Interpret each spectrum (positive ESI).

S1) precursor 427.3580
427.357;7.8 "C29H47O2+ precursor"
219.137;4.1 "C14H19O2+"
206.128;4.5
205.123;11.5 "C13H17O2+"
203.144;4.9 "C14H19O+"
191.106;8.6
189.092;4.1 "C12H13O2+"
177.091;15.0 "C11H13O2+"
166.096;12.0
165.092;100.0 "C10H13O2+"
163.111;5.9 "C11H15O+"
149.098;9.1 "C10H13O+"
123.079;4.7
83.085;5.4 "C6H11+"
Call: The ion is C29H47O2+. It comes off at 8.3 min.
Candidates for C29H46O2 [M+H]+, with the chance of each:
- CC(C)=CCCC(C)=CCCC(C)CCCC1(C)CCc2c(C)c(O)c(C)c(C)c2O1, p=48%
- something else, p=52%

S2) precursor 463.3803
447.243;6.0
428.357;9.0
427.357;12.2 "C29H47O2+"
219.138;4.0 "C14H19O2+"
217.123;4.6 "C14H17O2+"
205.124;15.3 "C13H17O2+"
203.107;8.2 "C13H15O2+"
191.108;9.9 "C12H15O2+"
177.092;13.1 "C11H13O2+"
175.111;4.8 "C12H15O+"
166.095;13.3
165.092;100.0 "C10H13O2+"
163.112;10.0 "C11H15O+"
149.097;12.2 "C10H13O+"
137.097;5.2 "C9H13O+"
135.082;4.1 "C9H11O+"
Call: Likely formula C29H50O4 ([M+H]+, ion C29H51O4+). It comes off at 8.3 min.
Candidates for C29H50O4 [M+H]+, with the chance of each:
- Cc1c(C)c2c(c(C)c1O)CCC(C)(CCCC(C)CCCC(C)(O)CCCC(C)(C)O)O2, p=22%
- Cc1c(C)c2c(c(C)c1O)CCC(C)(CCCC(C)CC(O)CC(C)CCCC(C)(C)O)O2, p=5%
- CC1=C(C)C(=O)C(CCC(C)(O)CCCC(C)CCCC(C)CCCC(C)CO)=C(C)C1=O, p=4%
- something else, p=69%

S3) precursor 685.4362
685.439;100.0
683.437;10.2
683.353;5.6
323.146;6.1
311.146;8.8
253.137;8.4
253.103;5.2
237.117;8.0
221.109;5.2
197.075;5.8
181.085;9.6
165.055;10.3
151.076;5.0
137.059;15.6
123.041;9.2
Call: No annotation. It comes off at 10.7 min.

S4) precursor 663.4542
663.451;9.5 "C42H64O4P+ precursor"
609.401;4.3
608.399;16.0
607.389;26.2 "C38H56O4P+"
553.339;4.8
552.333;22.9
551.329;62.6 "C34H48O4P+"
497.273;6.4
496.270;29.9
495.267;100.0 "C30H40O4P+"
440.211;9.2
439.203;29.0 "C26H32O4P+"
383.143;7.7 "C22H24O4P+"
Call: [M+H]+, C42H63O4P, CC(C)(C)c1ccc(OP(=O)(Oc2ccc(C(C)(C)C)cc2C(C)(C)C)Oc2ccc(C(C)(C)C)cc2C(C)(C)C)c(C(C)(C)C)c1, Tris(2,4-di-tert-butylphenyl)phosphate [level 2]. It comes off at 11.3 min.

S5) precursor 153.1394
153.140;100.0 "C9H17N2+ precursor"
138.113;5.6
125.108;10.3 "C7H13N2+"
111.095;7.6
98.084;5.1
96.081;8.3 "C6H10N+"
Call: The ion is C9H17N2+. Class: Azepanes. It comes off at 11.5 min.

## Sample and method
Species: Acinonyx jubatus
Instrument: maXis
Health: healthy
Method: C18 positive ESI maXis
Treatment: diet change to new meat diet
Time: Day 2
Material: feces
Data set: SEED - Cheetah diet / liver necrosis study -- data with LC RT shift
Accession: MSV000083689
